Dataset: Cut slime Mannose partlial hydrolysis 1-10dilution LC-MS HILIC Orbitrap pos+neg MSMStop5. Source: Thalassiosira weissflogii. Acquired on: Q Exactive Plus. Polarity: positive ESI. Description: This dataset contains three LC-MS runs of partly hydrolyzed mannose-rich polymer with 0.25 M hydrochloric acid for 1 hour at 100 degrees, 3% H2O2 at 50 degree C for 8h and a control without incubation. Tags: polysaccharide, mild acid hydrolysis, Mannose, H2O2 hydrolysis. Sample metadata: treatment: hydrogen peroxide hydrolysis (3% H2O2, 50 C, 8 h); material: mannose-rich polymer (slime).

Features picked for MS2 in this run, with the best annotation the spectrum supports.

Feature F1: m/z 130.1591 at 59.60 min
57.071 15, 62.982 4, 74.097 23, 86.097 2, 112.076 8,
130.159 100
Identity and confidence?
Ion formula C8H20N+; adduct and structure open. Likely class: Organonitrogen compounds. Estimated probability 1.00.
Peaks:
- 57.071 = C4H9+ loss of C4H11N
- 74.097 = C4H12N+ loss of C4H8
- 86.097 = C5H12N+ loss of C3H8
- 130.159 = C8H20N+ precursor

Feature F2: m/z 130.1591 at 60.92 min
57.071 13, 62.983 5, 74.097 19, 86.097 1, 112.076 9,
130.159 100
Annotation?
Ion formula C8H20N+; adduct and structure open. Likely class: Organonitrogen compounds. Estimated probability 0.92.
Peaks:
- 57.071 = C4H9+ loss of C4H11N
- 74.097 = C4H12N+ loss of C4H8
- 86.097 = C5H12N+ loss of C3H8
- 130.159 = C8H20N+ precursor

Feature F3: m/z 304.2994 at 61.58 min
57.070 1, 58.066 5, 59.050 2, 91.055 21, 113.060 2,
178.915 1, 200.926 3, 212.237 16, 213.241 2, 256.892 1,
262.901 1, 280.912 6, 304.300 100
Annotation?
Benzododecinium, CCCCCCCCCCCC[N+](C)(C)Cc1ccccc1 or a close isomer (C21H38N, [M]+). Likely class: Benzene and substituted derivatives. Estimated probability 0.92.
Peaks:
- 57.070 = C4H9+
- 58.066 = C3H8N+
- 91.055 = C7H7+
- 212.237 = C14H30N+ loss of C7H8
- 304.300 = C21H38N+ precursor
Chance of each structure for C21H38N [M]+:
- 0.92 Benzododecinium, CCCCCCCCCCCC[N+](C)(C)Cc1ccccc1
- 0.08 not listed

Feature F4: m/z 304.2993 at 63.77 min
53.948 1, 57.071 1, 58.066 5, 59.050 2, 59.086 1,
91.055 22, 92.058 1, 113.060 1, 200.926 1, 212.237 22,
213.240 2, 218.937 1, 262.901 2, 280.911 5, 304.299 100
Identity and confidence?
Benzododecinium, CCCCCCCCCCCC[N+](C)(C)Cc1ccccc1 or a close isomer (C21H38N, [M]+). Likely class: Benzene and substituted derivatives. Estimated probability 0.93.
Peaks:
- 57.071 = C4H9+
- 58.066 = C3H8N+
- 59.086 = C4H11+
- 91.055 = C7H7+
- 212.237 = C14H30N+ loss of C7H8
- 304.299 = C21H38N+ precursor
Chance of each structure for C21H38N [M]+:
- 0.93 Benzododecinium, CCCCCCCCCCCC[N+](C)(C)Cc1ccccc1
- 0.07 not listed
